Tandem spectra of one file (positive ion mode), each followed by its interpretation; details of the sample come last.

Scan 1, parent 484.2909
strong (>30%): 267.1592 [C15H23O4+] 249.1486 [C15H21O3+] 209.1172 [C12H17O3+] 183.1017 [C10H15O3+] 167.1068 165.0911 109.0649 [C7H9O+] 99.0441 [C5H7O2+]
medium (5-30%): 449.2532 [C25H37O7+] 431.2420 [C25H35O6+] 153.0911 149.0962 125.0597 123.0805 121.1012 107.0855 [C8H11+] 95.0492 [C6H7O+] 85.0649 [C5H9O+]
Interpretation: C25H42NO8+; most likely C25H38O8 as [M+NH4]+. No structure assigned. (p = 0.97). RT 8.4 min.

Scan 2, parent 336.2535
strong (>30%): 207.1017 [C12H15O3+]
medium (5-30%): 336.2550 [C20H34NO3+ precursor] 259.1097 130.1591 [C8H20N+] 129.0547 [C6H9O3+] 101.0597 [C5H9O2+] 99.0441 [C5H7O2+]
weak (<5%): 319.1314 241.0993 223.1326 205.1225 199.0885 149.0962 131.0623 109.0648 107.0855 95.0856 85.0649
Interpretation: Composition C20H34NO3+; not identified further. (p = 0.99). RT 8.4 min.

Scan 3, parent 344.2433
strong (>30%): 291.1953 [C18H27O3+] 173.1731 172.1696 [C10H22NO+]
medium (5-30%): 327.2163 [C18H31O5+] 309.2056 [C18H29O4+] 295.1899 [C17H27O4+] 277.1797 [C17H25O3+] 259.1693 [C17H23O2+] 223.1323 209.1535 [C13H21O2+] 205.1224 195.1015 167.1067 165.1274 [C11H17O+] 127.0753 125.0961 111.0804 [C7H11O+] 107.0855 [C8H11+]
Interpretation: Composition C18H34NO5+; not identified further. (p = 0.99). RT 8.5 min.

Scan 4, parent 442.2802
strong (>30%): 183.1017 [C10H15O3+] 167.1068 165.0911 153.0911 99.0441 [C5H7O2+]
medium (5-30%): 407.2444 [C23H35O6+] 389.2322 [C23H33O5+] 267.1591 [C15H23O4+] 149.0963 125.0597 123.0805 111.0804 [C7H11O+] 109.0648 [C7H9O+] 107.0856 [C8H11+] 95.0856 [C7H11+] 95.0491 [C6H7O+] 93.0699 [C7H9+] 85.0649 [C5H9O+]
Interpretation: Composition C23H40NO7+; not identified further. (p = 0.97). RT 8.5 min.

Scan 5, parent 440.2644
strong (>30%): 405.2267 [C23H33O6+] 387.2154 195.1016 [C11H15O3+] 183.1017 [C10H15O3+] 167.1068 165.0911 153.0911 149.0962 139.0754 125.0597 123.0804 109.0648 [C7H9O+] 107.0855 [C8H11+] 99.0441 [C5H7O2+] 95.0855 [C7H11+] 95.0491 [C6H7O+] 93.0699 [C7H9+] 85.0649 [C5H9O+]
Interpretation: C23H38NO7+; most likely C23H34O7 as [M+NH4]+. No structure assigned. (p = 0.99). RT 8.6 min.

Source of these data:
Source given for the study: environmental samples
MS platform: Q Exactive
Study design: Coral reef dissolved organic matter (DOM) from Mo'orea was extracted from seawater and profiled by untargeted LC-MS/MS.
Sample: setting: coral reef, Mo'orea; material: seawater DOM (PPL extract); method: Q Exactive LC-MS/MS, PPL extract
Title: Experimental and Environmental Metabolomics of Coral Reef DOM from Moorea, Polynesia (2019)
